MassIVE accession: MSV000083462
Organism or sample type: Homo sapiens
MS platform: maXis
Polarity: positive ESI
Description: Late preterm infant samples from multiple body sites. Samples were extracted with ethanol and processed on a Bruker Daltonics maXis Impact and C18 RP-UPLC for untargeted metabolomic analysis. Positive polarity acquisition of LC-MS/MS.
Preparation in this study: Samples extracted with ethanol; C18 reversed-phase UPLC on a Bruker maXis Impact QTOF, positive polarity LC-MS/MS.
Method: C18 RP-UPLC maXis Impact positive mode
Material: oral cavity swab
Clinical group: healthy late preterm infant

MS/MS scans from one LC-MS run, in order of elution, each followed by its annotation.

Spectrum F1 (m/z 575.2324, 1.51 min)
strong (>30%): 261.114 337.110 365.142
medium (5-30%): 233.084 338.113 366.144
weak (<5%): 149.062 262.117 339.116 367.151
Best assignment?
Composition C26H39O14+; not identified further. Another ion of the same compound would help confirm this.
Peak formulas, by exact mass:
m/z 233.084 C13H13O4+
m/z 261.114 C15H17O4+
m/z 337.110 C13H21O10+
m/z 365.142 C15H25O10+

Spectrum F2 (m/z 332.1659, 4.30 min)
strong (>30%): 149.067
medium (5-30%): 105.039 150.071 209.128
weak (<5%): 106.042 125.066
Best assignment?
Composition C16H27ClNO4+; not identified further.

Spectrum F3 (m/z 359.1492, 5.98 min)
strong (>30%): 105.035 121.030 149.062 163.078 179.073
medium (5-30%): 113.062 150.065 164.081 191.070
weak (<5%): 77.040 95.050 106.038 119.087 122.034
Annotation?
C20H23O6+; most likely C20H22O6 as [M+H]+. No structure assigned.
Peak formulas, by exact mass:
m/z 95.050 C6H7O+
m/z 105.035 C7H5O+
m/z 113.062 C6H9O2+
m/z 121.030 C7H5O2+
m/z 149.062 C9H9O2+
m/z 179.073 C10H11O3+
m/z 191.070 C11H11O3+

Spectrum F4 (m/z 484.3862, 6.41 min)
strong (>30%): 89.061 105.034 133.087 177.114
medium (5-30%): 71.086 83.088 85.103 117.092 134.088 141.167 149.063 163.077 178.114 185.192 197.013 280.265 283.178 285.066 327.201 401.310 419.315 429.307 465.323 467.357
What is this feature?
C24H54NO8+; most likely C24H50O8 as [M+NH4]+. No structure assigned. Class: Organooxygen compounds.
Peak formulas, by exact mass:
m/z 71.086 C5H11+
m/z 83.088 C6H11+
m/z 85.103 C6H13+
m/z 89.061 C4H9O2+
m/z 105.034 C7H5O+
m/z 117.092 C6H13O2+
m/z 133.087 C6H13O3+
m/z 163.077 C10H11O2+
m/z 177.114 C8H17O4+
m/z 185.192 C12H25O+
m/z 283.178 C12H27O7+
m/z 327.201 C14H31O8+
m/z 467.357 C24H51O8+
Candidates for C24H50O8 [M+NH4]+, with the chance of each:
CCCCCCCCCCOCCOCCOCCOCCOCCOCCOCCO: 0.45
not listed: 0.55

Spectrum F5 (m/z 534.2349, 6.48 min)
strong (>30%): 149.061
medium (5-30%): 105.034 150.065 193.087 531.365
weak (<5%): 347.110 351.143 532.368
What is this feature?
C27H36NO10+; most likely C27H32O10 as [M+NH4]+. No structure assigned. Class: Benzene and substituted derivatives.
Peak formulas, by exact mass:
m/z 105.034 C7H5O+
m/z 149.061 C9H9O2+
m/z 193.087 C11H13O3+
Candidates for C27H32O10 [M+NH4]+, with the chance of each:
O=C(CCCC(=O)OCCOCCOC(=O)c1ccccc1)OCCOCCOC(=O)c1ccccc1 (in silico): 0.17
CC(CC(=O)OCCOCCOC(=O)c1ccccc1)C(=O)OCCOCCOC(=O)c1ccccc1 (in silico): 0.03
not listed: 0.80

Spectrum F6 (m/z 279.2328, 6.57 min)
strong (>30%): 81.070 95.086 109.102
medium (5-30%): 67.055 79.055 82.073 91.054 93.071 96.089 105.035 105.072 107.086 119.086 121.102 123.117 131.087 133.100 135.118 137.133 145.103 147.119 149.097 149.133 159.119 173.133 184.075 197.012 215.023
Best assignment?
Composition C18H31O2+; not identified further.
Peak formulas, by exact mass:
m/z 67.055 C5H7+
m/z 79.055 C6H7+
m/z 81.070 C6H9+
m/z 91.054 C7H7+
m/z 93.071 C7H9+
m/z 95.086 C7H11+
m/z 105.035 C7H5O+
m/z 107.086 C8H11+
m/z 109.102 C8H13+
m/z 119.086 C9H11+
m/z 121.102 C9H13+
m/z 123.117 C9H15+
m/z 131.087 C10H11+
m/z 133.100 C10H13+
m/z 135.118 C10H15+
m/z 137.133 C10H17+
m/z 145.103 C11H13+
m/z 149.097 C10H13O+
m/z 149.133 C11H17+

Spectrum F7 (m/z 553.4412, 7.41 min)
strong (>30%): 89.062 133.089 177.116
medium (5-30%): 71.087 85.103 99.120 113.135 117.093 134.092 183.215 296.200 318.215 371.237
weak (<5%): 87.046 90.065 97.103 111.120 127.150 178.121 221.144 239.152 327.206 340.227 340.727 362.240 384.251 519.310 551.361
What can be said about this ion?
Composition C28H61N2O8+; not identified further. Another ion of the same compound would help confirm this.
Peak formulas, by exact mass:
m/z 71.087 C5H11+
m/z 85.103 C6H13+
m/z 296.200 C20H26NO+
m/z 371.237 C15H35N2O8+
